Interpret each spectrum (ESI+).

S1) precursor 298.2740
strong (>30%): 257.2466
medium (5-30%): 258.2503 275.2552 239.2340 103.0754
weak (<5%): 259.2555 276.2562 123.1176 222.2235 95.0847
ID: The ion is C18H36NO2+. (p = 0.95). Eluted at 1.6 min.
Peaks: 257.2466 = C16H33O2+ loss of C2H3N | 239.2340 = C16H31O+ loss of C2H5NO | 123.1176 = C9H15+ loss of C9H21NO2 | 103.0754 = C5H11O2+ loss of C13H25N

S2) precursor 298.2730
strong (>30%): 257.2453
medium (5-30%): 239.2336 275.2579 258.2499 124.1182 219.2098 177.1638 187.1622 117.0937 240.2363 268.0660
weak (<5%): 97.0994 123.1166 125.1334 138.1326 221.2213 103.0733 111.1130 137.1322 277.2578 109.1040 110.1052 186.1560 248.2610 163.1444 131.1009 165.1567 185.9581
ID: The ion is C18H36NO2+. (p = 0.95). Eluted at 1.8 min.
Peaks: 257.2453 = C16H33O2+ loss of C2H3N | 239.2336 = C16H31O+ loss of C2H5NO | 219.2098 = C16H27+ loss of C2H9NO2 | 137.1322 = C10H17+ loss of C8H19NO2 | 125.1334 = C9H17+ loss of C9H19NO2 | 123.1166 = C9H15+ loss of C9H21NO2 | 103.0733 = C5H11O2+ loss of C13H25N | 97.0994 = C7H13+

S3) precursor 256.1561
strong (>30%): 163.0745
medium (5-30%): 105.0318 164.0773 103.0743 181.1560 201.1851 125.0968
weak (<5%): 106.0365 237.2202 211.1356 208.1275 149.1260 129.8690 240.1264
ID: Ion C13H22NO4+, likely [M+NH4]+ of C13H18O4; structure open. Class: Benzene and substituted derivatives. (p = 0.92). Eluted at 4.0 min.
Peaks: 181.1560 = C12H21O+ loss of CHNO3 | 163.0745 = C10H11O2+ loss of C3H11NO2 | 125.0968 = C8H13O+ loss of C5H9NO3 | 105.0318 = C7H5O+ loss of C6H17NO3 | 103.0743 = C5H11O2+ loss of C8H11NO2

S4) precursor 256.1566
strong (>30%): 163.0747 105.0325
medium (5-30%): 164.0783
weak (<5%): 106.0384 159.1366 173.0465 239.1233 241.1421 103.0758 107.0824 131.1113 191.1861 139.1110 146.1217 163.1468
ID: Ion C13H22NO4+, likely [M+NH4]+ of C13H18O4; structure open. Class: Benzene and substituted derivatives. (p = 0.93). Eluted at 4.0 min.
Peaks: 163.0747 = C10H11O2+ loss of C3H11NO2 | 105.0325 = C7H5O+ loss of C6H17NO3

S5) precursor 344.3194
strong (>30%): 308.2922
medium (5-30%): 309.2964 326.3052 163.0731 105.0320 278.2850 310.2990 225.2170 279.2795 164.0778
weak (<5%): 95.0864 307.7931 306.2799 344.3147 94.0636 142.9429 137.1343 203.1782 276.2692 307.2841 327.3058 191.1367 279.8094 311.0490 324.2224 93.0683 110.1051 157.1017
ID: Ion C20H42NO3+, likely [M+H]+ of C20H41NO3; structure open. (p = 0.94). Eluted at 5.2 min.
Peaks: 344.3147 = precursor | 326.3052 = C20H40NO2+ loss of H2O | 308.2922 = C20H38NO+ loss of 2 H2O | 278.2850 = C19H36N+ loss of CH6O3 | 95.0864 = C7H11+

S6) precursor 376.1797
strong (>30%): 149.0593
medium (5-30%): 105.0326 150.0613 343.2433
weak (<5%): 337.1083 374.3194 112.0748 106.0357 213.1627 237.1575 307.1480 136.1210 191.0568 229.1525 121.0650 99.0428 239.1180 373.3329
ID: C20H22O6, seen as [M+NH4]+; assigned to Triethylene glycol dibenzoate, O=C(OCCOCCOCCOC(=O)c1ccccc1)c1ccccc1. Class: Benzene and substituted derivatives. (p = 0.92). Eluted at 5.4 min.
Peaks: 149.0593 = C9H9O2+ | 105.0326 = C7H5O+ benzoyl
Candidates for C20H22O6 [M+NH4]+, with the chance of each: Triethylene glycol dibenzoate, O=C(OCCOCCOCCOC(=O)c1ccccc1)c1ccccc1, p=0.92 | other, p=0.08

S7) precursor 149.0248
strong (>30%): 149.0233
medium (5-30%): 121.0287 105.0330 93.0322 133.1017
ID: The ion is C8H5O3+. (p = 1.00). Eluted at 6.3 min.
Peaks: 149.0233 = precursor | 121.0287 = C7H5O2+ loss of CO | 105.0330 = C7H5O+ loss of CO2 | 93.0322 = C6H5O+ loss of C2O2

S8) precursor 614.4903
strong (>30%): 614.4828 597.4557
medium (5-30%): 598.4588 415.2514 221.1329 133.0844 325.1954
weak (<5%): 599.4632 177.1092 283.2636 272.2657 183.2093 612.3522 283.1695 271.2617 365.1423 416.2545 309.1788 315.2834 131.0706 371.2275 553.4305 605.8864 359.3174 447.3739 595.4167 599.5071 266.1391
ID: Ion C31H68NO10+, likely [M+NH4]+ of C31H64O10; structure open. Class: Organooxygen compounds. (p = 0.90). Eluted at 6.7 min.
Peaks: 614.4828 = precursor | 597.4557 = C31H65O10+ loss of NH3 | 553.4305 = C29H61O9+ loss of C2H7NO | 415.2514 = C18H39O10+ loss of C13H29N | 371.2275 = C16H35O9+ | 283.2636 = C18H35O2+ | 283.1695 = C19H23O2+ | 271.2617 = C17H35O2+ | 266.1391 = C14H20NO4+ | 221.1329 = C17H17+ | 183.2093 = C13H27+ | 177.1092 = C8H17O4+ | 133.0844 = C6H13O3+ | 131.0706 = C6H11O3+
Candidates for C31H64O10 [M+NH4]+, with the chance of each: CCCCCCCCCCCCCOCCOCCOCCOCCOCCOCCOCCOCCOCCO, p=0.30 | CC(C)CCCCCCCCCCOCCOCCOCCOCCOCCOCCOCCOCCOCCO, p=0.07 | CCCCCCCCCCC(C)COCCOCCOCCOCCOCCOCCOCCOCCOCCO, p=0.06 | other, p=0.57

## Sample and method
Organism: Homo sapiens
Instrument: maXis
This injection: material: skin swab
Data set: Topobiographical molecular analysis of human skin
